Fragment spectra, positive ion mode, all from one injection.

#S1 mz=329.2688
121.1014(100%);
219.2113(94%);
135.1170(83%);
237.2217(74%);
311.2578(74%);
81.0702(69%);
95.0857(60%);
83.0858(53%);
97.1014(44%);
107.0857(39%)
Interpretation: The ion is C19H37O4+. Elutes at 10.2 min.
Peak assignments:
81.0702 = C6H9+
83.0858 = C6H11+
95.0857 = C7H11+
97.1014 = C7H13+
107.0857 = C8H11+
121.1014 = C9H13+
135.1170 = C10H15+
219.2113 = C16H27+
237.2217 = C16H29O+ (C3H8O3 lost)
311.2578 = C19H35O3+ (H2O lost)

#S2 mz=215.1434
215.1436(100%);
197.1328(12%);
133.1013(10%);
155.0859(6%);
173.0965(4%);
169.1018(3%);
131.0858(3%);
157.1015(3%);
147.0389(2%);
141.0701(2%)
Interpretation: The ion is C15H19O+. Elutes at 10.3 min.
Peak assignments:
131.0858 = C10H11+ (C5H8O lost)
133.1013 = C10H13+ (C5H6O lost)
141.0701 = C11H9+ (C4H10O lost)
155.0859 = C12H11+ (C3H8O lost)
157.1015 = C12H13+ (C3H6O lost)
169.1018 = C13H13+ (C2H6O lost)
173.0965 = C12H13O+ (C3H6 lost)
197.1328 = C15H17+ (H2O lost)
215.1436 = precursor

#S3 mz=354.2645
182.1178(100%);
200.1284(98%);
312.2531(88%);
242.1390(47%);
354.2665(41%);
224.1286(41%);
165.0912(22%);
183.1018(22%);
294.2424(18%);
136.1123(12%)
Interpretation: The ion is C20H36NO4+. Elutes at 10.4 min.
Peak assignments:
136.1123 = C9H14N+
165.0912 = C10H13O2+
182.1178 = C10H16NO2+
183.1018 = C10H15O3+
200.1284 = C10H18NO3+
224.1286 = C12H18NO3+
242.1390 = C12H20NO4+
294.2424 = C18H32NO2+ (C2H4O2 lost)
312.2531 = C18H34NO3+ (C2H2O lost)
354.2665 = precursor

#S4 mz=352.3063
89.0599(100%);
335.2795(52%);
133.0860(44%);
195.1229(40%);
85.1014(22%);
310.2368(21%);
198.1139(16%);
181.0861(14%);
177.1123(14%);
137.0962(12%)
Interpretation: C18H42NO5+; most likely C18H38O5 as [M+NH4]+. No structure assigned. Elutes at 10.4 min.
Structure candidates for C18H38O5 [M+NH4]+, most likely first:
2-[2-[2-(2-decoxyethoxy)ethoxy]ethoxy]ethanol, CCCCCCCCCCOCCOCCOCCOCCO 0.37
2-[2-[2-[2-(8-methylnonoxy)ethoxy]ethoxy]ethoxy]ethanol, CC(C)CCCCCCCOCCOCCOCCOCCO 0.05
something else 0.58
Peak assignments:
85.1014 = C6H13+
137.0962 = C9H13O+
195.1229 = C8H19O5+
335.2795 = C18H39O5+ (NH3 lost)

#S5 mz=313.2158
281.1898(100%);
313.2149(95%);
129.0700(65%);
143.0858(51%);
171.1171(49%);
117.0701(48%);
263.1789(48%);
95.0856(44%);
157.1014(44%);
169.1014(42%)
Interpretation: The ion is C21H29O2+. Elutes at 10.4 min.
Peak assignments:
95.0856 = C7H11+
117.0701 = C9H9+
129.0700 = C10H9+
143.0858 = C11H11+
157.1014 = C12H13+
169.1014 = C13H13+
171.1171 = C13H15+
263.1789 = C20H23+ (CH6O2 lost)
281.1898 = C20H25O+ (CH4O lost)
313.2149 = precursor

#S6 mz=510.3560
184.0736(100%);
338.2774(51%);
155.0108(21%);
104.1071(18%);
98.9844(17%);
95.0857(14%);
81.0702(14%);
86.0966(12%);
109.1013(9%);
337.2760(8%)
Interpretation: Level 3: LPC 17:0 | C25H52NO7P | [M+H]+. Elutes at 10.4 min.
Peak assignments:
81.0702 = C6H9+
86.0966 = C5H12N+
95.0857 = C7H11+
98.9844 = H4O4P+
104.1071 = C5H14NO+
109.1013 = C8H13+
155.0108 = C3H8O5P+
184.0736 = C5H15NO4P+

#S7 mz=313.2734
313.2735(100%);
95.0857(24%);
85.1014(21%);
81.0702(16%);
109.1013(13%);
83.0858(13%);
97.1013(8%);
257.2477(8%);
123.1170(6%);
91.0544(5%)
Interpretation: The ion is C19H37O3+. Elutes at 10.5 min.
Peak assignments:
81.0702 = C6H9+
83.0858 = C6H11+
85.1014 = C6H13+
91.0544 = C7H7+
95.0857 = C7H11+
97.1013 = C7H13+
109.1013 = C8H13+
123.1170 = C9H15+
257.2477 = C16H33O2+ (C3H4O lost)
313.2735 = precursor

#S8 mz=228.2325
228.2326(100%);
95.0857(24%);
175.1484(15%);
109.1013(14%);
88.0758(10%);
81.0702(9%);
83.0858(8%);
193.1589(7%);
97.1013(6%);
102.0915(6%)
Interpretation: C14H30NO+; most likely C14H29NO as [M+H]+. No structure assigned. Elutes at 10.7 min.
Structure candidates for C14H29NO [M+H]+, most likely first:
Tetradecanamide, CCCCCCCCCCCCCC(N)=O 0.17
NN-Dimethyllauramide, CCCCCCCCCCCC(=O)N(C)C 0.04
something else 0.79
Peak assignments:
81.0702 = C6H9+
83.0858 = C6H11+
88.0758 = C4H10NO+
95.0857 = C7H11+
97.1013 = C7H13+
102.0915 = C5H12NO+
109.1013 = C8H13+
228.2326 = precursor

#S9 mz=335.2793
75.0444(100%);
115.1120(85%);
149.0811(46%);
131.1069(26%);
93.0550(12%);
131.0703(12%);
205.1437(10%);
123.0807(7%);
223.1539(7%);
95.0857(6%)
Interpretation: C18H39O5+; most likely C18H38O5 as [M+H]+. No structure assigned. Class: Glycerolipids. Elutes at 10.8 min.
Peak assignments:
75.0444 = C3H7O2+
93.0550 = C3H9O3+
95.0857 = C7H11+
115.1120 = C7H15O+
123.0807 = C8H11O+
131.0703 = C6H11O3+
131.1069 = C7H15O2+
149.0811 = C6H13O4+
205.1437 = C10H21O4+
223.1539 = C10H23O5+

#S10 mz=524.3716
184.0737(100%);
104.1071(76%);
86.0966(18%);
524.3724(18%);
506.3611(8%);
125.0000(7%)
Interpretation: [M+H]+ of LPC 18:0, C26H54NO7P (rule-based lipid annotation). Branching and the place of the chain on the backbone are not determined. Elutes at 10.8 min.
Peak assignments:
86.0966 = C5H12N+
104.1071 = C5H14NO+
125.0000 = C2H6O4P+
184.0737 = C5H15NO4P+
506.3611 = C26H53NO6P+ (H2O lost)
524.3724 = precursor

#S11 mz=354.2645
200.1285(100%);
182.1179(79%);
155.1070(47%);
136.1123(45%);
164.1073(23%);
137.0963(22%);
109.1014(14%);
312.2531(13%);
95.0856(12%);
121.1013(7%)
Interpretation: The ion is C20H36NO4+. Elutes at 10.8 min.
Peak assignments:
95.0856 = C7H11+
109.1014 = C8H13+
121.1013 = C9H13+
136.1123 = C9H14N+
137.0963 = C9H13O+
155.1070 = C9H15O2+
164.1073 = C10H14NO+
182.1179 = C10H16NO2+
200.1285 = C10H18NO3+
312.2531 = C18H34NO3+ (C2H2O lost)

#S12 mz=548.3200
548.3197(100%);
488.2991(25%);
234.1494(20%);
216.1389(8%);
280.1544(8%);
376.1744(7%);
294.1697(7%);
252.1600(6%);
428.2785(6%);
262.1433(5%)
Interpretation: C28H47NNaO8+; most likely C28H47NO8 as [M+Na]+. No structure assigned. Elutes at 10.8 min.
Peak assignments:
216.1389 = C14H18NO+
234.1494 = C14H20NO2+
252.1600 = C14H22NO3+
262.1433 = C15H20NO3+
280.1544 = C15H22NO4+
294.1697 = C16H24NO4+
376.1744 = C18H27NNaO6+
428.2785 = C24H39NNaO4+
488.2991 = C26H43NNaO6+ (C2H4O2 lost)
548.3197 = precursor

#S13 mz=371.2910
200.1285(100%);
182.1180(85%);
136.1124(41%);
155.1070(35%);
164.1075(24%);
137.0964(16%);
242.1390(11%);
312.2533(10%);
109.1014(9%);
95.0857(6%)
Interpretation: The ion is C20H39N2O4+. Class: Fatty Acyls. Elutes at 10.8 min.
Peak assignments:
95.0857 = C7H11+
109.1014 = C8H13+
136.1124 = C9H14N+
137.0964 = C9H13O+
155.1070 = C9H15O2+
164.1075 = C10H14NO+
182.1180 = C10H16NO2+
200.1285 = C10H18NO3+
242.1390 = C12H20NO4+
312.2533 = C18H34NO3+ (C2H5NO lost)

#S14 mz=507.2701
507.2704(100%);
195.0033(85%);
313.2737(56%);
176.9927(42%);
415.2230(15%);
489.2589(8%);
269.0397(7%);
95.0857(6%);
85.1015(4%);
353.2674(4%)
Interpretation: Lipid LPG 16:0 (C22H45O9P, [M+Na]+); chains and positions are not fixed. Elutes at 10.9 min.
Peak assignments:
85.1015 = C6H13+
95.0857 = C7H11+
176.9927 = C3H7NaO5P+
195.0033 = C3H9NaO6P+
313.2737 = C19H37O3+
353.2674 = C19H38NaO4+
415.2230 = C19H37NaO6P+ (C3H8O3 lost)
489.2589 = C22H43NaO8P+ (H2O lost)
507.2704 = precursor

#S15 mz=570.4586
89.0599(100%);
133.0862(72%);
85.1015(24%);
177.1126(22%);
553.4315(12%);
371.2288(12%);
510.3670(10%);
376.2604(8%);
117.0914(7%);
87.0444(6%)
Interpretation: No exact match. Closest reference: Polidocanol, CCCCCCCCCCCCOCCOCCOCCOCCOCCOCCOCCOCCOCCO ([M+NH4]+ 600.4681), shifted by -30.0106 (-CH2O). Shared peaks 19, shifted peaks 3. That gives C29H60O9 ([M+NH4]+). Treat the relationship as a lead only. Elutes at 10.9 min.
Peak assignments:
85.1015 = C6H13+
87.0444 = C4H7O2+
89.0599 = C4H9O2+
117.0914 = C6H13O2+
133.0862 = C6H13O3+
177.1126 = C8H17O4+
371.2288 = C16H35O9+
553.4315 = C29H61O9+ (NH3 lost)

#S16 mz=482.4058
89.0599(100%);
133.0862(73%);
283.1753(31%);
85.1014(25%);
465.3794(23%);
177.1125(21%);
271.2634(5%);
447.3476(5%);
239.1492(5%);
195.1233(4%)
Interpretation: C25H56NO7+; most likely C25H52O7 as [M+NH4]+. No structure assigned. Elutes at 11.0 min.
Structure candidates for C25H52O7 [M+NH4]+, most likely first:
CCCCCCCCCCCCCOCCOCCOCCOCCOCCOCCO 0.30
CC(C)CCCCCCCCCCOCCOCCOCCOCCOCCOCCO 0.09
something else 0.61
Peak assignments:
85.1014 = C6H13+
239.1492 = C10H23O6+
283.1753 = C12H27O7+
465.3794 = C25H53O7+ (NH3 lost)

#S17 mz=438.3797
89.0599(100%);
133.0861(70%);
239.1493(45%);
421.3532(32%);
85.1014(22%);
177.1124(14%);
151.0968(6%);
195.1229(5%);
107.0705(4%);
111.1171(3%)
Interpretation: C23H52NO6+; most likely C23H48O6 as [M+NH4]+. No structure assigned. Elutes at 11.0 min.
Structure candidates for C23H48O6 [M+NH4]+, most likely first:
2-[2-[2-[2-(2-tridecoxyethoxy)ethoxy]ethoxy]ethoxy]ethanol, CCCCCCCCCCCCCOCCOCCOCCOCCOCCO 0.30
something else 0.70
Peak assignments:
85.1014 = C6H13+
151.0968 = C6H15O4+
195.1229 = C8H19O5+
239.1493 = C10H23O6+
421.3532 = C23H49O6+ (NH3 lost)

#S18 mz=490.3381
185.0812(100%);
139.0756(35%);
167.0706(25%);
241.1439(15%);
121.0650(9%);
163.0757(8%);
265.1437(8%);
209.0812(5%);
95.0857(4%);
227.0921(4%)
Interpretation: C25H48NO8+; most likely C25H44O8 as [M+NH4]+. No structure assigned. Elutes at 11.0 min.
Peak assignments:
95.0857 = C7H11+
121.0650 = C8H9O+
139.0756 = C8H11O2+
163.0757 = C10H11O2+
167.0706 = C9H11O3+
185.0812 = C9H13O4+
209.0812 = C11H13O4+
241.1439 = C13H21O4+
265.1437 = C15H21O4+

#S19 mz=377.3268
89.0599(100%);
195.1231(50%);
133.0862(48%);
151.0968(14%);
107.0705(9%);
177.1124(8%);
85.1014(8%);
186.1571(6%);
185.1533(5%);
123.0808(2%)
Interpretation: C21H45O5+; most likely C21H44O5 as [M+H]+. No structure assigned. Elutes at 11.0 min.
Structure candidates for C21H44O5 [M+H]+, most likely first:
2-[2-[2-(2-tridecoxyethoxy)ethoxy]ethoxy]ethanol, CCCCCCCCCCCCCOCCOCCOCCOCCO 0.46
2-[2-[2-[2-(11-methyldodecoxy)ethoxy]ethoxy]ethoxy]ethanol, CC(C)CCCCCCCCCCOCCOCCOCCOCCO 0.03
something else 0.51
Peak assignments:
85.1014 = C6H13+
107.0705 = C4H11O3+
151.0968 = C6H15O4+
185.1533 = C11H21O2+
195.1231 = C8H19O5+

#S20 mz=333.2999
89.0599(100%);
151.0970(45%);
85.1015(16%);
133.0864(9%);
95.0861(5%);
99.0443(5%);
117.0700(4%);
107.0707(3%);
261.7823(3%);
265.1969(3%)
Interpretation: C19H41O4+; most likely C19H40O4 as [M+H]+. No structure assigned. Elutes at 11.1 min.
Structure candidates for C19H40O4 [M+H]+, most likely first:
2-[2-(2-tridecoxyethoxy)ethoxy]ethanol, CCCCCCCCCCCCCOCCOCCOCCO 0.51
something else 0.49
Peak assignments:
85.1015 = C6H13+
95.0861 = C7H11+
99.0443 = C5H7O2+
151.0970 = C6H15O4+

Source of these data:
Source: Pseudo-nitzschia subpacifica
Instrument: Q-Exactive
Study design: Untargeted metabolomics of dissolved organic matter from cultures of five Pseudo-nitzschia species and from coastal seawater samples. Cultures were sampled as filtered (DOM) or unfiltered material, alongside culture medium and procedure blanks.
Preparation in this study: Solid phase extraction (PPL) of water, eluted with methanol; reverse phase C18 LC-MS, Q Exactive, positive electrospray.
Extract: unfiltered
Material: culture dissolved organic matter
Data set: Pseudonitzschia Metabolomes
Keywords: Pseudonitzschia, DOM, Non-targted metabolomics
